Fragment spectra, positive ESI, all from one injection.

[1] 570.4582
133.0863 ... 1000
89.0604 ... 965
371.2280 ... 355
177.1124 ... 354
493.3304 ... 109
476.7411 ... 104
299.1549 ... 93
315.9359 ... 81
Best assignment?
Likely formula C29H60O9 ([M+NH4]+, ion C29H64NO9+). Class: Organooxygen compounds. (p = 0.94). RT 20.3 min. Energy setting: 25.
Possible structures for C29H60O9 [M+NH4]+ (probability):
  CCCCCCCCCCCC(C)OCCOCCOCCOCCOCCOCCOCCOCCO 26%
  CCCCCCCCCCCCCOCCOCCOCCOCCOCCOCCOCCOCCO 14%
  CCCCCCCCCCC(CC)OCCOCCOCCOCCOCCOCCOCCOCCO (in silico) 4%
  CCCCCCC(CCCCCC)OCCOCCOCCOCCOCCOCCOCCOCCO (in silico) 3%
  something else 53%

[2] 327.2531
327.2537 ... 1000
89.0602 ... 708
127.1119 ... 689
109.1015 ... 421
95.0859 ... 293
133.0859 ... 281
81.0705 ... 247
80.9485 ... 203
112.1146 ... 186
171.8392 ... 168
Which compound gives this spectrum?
Ion formula C19H35O4+; adduct and structure open. (p = 1.00). RT 20.3 min. Energy setting: 25.

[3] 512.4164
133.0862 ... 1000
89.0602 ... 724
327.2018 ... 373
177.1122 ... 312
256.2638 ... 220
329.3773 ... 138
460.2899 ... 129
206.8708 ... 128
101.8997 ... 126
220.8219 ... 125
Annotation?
Likely formula C26H54O8 ([M+NH4]+, ion C26H58NO8+). Class: Organooxygen compounds. (p = 0.93). RT 20.4 min. Energy setting: 25.
Possible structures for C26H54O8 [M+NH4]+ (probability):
  Dodecylheptaglycol, CCCCCCCCCCCCOCCOCCOCCOCCOCCOCCOCCO 30%
  CCCCCCCCCCC(C)OCCOCCOCCOCCOCCOCCOCCO (in silico) 5%
  something else 65%

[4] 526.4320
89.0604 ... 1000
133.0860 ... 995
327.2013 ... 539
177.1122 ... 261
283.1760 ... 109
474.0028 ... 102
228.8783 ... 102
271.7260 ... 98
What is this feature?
Likely formula C27H56O8 ([M+NH4]+, ion C27H60NO8+). Class: Organooxygen compounds. (p = 0.98). RT 20.4 min. Energy setting: 25.
Possible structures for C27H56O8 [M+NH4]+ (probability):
  CCCCCCCCCCCCCOCCOCCOCCOCCOCCOCCOCCO 19%
  CCCCCCCCCCCC(C)OCCOCCOCCOCCOCCOCCOCCO (in silico) 10%
  something else 71%

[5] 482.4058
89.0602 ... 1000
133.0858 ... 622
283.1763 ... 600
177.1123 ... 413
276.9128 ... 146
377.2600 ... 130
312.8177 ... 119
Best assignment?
Likely formula C25H52O7 ([M+NH4]+, ion C25H56NO7+). Class: Organooxygen compounds. (p = 0.92). RT 20.4 min. Energy setting: 25.
Possible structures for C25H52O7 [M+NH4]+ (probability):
  CCCCCCCCCCCCCOCCOCCOCCOCCOCCOCCO 28%
  CCCCCCCCCCCC(C)OCCOCCOCCOCCOCCOCCO (in silico) 6%
  something else 66%

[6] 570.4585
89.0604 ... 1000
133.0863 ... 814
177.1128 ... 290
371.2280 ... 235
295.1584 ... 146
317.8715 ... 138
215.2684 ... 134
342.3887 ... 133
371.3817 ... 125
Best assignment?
Likely formula C29H60O9 ([M+NH4]+, ion C29H64NO9+). Class: Organooxygen compounds. (p = 0.93). RT 20.5 min. Energy setting: 25.
Possible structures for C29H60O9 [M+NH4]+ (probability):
  CCCCCCCCCCCC(C)OCCOCCOCCOCCOCCOCCOCCOCCO 26%
  CCCCCCCCCCCCCOCCOCCOCCOCCOCCOCCOCCOCCO 14%
  CCCCCCCCCCC(CC)OCCOCCOCCOCCOCCOCCOCCOCCO (in silico) 4%
  CCCCCCC(CCCCCC)OCCOCCOCCOCCOCCOCCOCCOCCO (in silico) 3%
  something else 53%

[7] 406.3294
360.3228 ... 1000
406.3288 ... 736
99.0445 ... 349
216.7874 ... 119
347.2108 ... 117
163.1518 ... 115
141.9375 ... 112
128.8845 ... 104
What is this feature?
No annotation. RT 20.6 min. Energy setting: 25.

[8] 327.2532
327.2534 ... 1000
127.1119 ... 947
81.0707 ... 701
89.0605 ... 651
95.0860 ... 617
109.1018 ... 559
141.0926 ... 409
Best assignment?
Ion formula C19H35O4+; adduct and structure open. (p = 1.00). RT 20.6 min. Energy setting: 25.

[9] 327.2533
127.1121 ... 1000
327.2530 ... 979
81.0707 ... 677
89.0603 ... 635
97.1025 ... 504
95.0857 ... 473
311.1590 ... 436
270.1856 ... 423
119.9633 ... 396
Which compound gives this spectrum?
Ion formula C19H35O4+; adduct and structure open. (p = 0.99). RT 20.8 min. Energy setting: 25.
Possible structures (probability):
  bempedoic acid, CC(C)(CCCCCC(O)CCCCCC(C)(C)C(=O)O)C(=O)O as [M+H-H2O]+ 30%
  Avocadyne Acetate, C#CCCCCCCCCCCCC(O)CC(O)COC(C)=O as [M+H]+ 6%
  1,2-dihydroxyheptadec-16-yn-4-yl acetate, C#CCCCCCCCCCCCC(CC(O)CO)OC(C)=O as [M+H]+ 4%
  something else 60%

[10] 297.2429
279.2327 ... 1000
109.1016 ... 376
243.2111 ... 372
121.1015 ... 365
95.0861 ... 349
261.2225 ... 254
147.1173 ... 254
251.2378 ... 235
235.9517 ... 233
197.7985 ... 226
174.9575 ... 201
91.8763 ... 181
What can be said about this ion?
Ion formula C18H33O3+; adduct and structure open. (p = 1.00). RT 20.9 min. Energy setting: 25.

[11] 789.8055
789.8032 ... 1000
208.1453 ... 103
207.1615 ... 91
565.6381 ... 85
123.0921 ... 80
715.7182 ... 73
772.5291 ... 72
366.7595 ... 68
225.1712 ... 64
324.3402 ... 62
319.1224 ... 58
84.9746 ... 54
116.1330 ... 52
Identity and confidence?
Unknown. RT 20.9 min. Energy setting: 25.

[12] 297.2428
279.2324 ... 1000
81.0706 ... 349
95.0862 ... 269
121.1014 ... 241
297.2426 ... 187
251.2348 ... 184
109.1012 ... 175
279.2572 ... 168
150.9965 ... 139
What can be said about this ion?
Ion formula C18H33O3+; adduct and structure open. (p = 1.00). RT 21.1 min. Energy setting: 25.

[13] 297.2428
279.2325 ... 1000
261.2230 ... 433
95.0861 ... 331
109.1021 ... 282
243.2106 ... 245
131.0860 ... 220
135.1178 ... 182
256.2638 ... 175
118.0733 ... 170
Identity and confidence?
Ion formula C18H33O3+; adduct and structure open. (p = 1.00). RT 21.2 min. Energy setting: 25.

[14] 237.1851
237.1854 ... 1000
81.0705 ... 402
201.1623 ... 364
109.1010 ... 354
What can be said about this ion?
Ion formula C15H25O2+; adduct and structure open. (p = 0.99). RT 21.3 min. Energy setting: 25.

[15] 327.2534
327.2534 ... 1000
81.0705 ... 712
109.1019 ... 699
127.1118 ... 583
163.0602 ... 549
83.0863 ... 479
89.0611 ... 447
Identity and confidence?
Ion formula C19H35O4+; adduct and structure open. (p = 1.00). RT 21.4 min. Energy setting: 25.

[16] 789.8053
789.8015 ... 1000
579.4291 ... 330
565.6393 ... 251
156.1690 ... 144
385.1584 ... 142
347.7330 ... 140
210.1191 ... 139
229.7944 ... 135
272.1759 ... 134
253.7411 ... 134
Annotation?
No annotation. RT 21.4 min. Energy setting: 25.

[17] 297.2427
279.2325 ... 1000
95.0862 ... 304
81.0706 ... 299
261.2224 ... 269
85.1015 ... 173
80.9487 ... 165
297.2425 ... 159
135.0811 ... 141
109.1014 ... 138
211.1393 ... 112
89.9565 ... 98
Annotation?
Ion formula C18H33O3+; adduct and structure open. (p = 1.00). RT 21.6 min. Energy setting: 25.

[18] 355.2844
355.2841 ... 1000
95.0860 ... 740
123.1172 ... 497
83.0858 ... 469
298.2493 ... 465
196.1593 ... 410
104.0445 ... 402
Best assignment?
Ion formula C21H39O4+; adduct and structure open. (p = 0.96). RT 21.7 min. Energy setting: 25.
Possible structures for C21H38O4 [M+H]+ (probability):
  Rioprostil, CCCCC(C)(O)CC=CC1C(O)CC(=O)C1CCCCCCCO 41%
  Methyl acetyl ricinoleate, CCCCCCC(CC=CCCCCCCCC(=O)OC)OC(C)=O 5%
  CC(=CC(O)C(C)CCCC1(C)OCC(=CCO)CCC1O)C(C)C 3%
  something else 51%

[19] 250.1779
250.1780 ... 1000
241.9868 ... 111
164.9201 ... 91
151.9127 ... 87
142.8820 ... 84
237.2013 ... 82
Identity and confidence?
Unknown. RT 21.8 min. Energy setting: 25.

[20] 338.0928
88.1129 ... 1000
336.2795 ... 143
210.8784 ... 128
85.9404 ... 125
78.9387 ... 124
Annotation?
No confident match or formula. RT 21.9 min. Energy setting: 25.

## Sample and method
Species: Homo sapiens
MS platform: Thermo Q Exactive Orbitrap
This injection: blank injection
Sample: method: positive ion mode; medium: DMEM with 10% fetal bovine serum; genotype: control shRNA (shNC); strain: RCC4; extract: methanol-chloroform lipid extraction; material: renal cancer cells
Title: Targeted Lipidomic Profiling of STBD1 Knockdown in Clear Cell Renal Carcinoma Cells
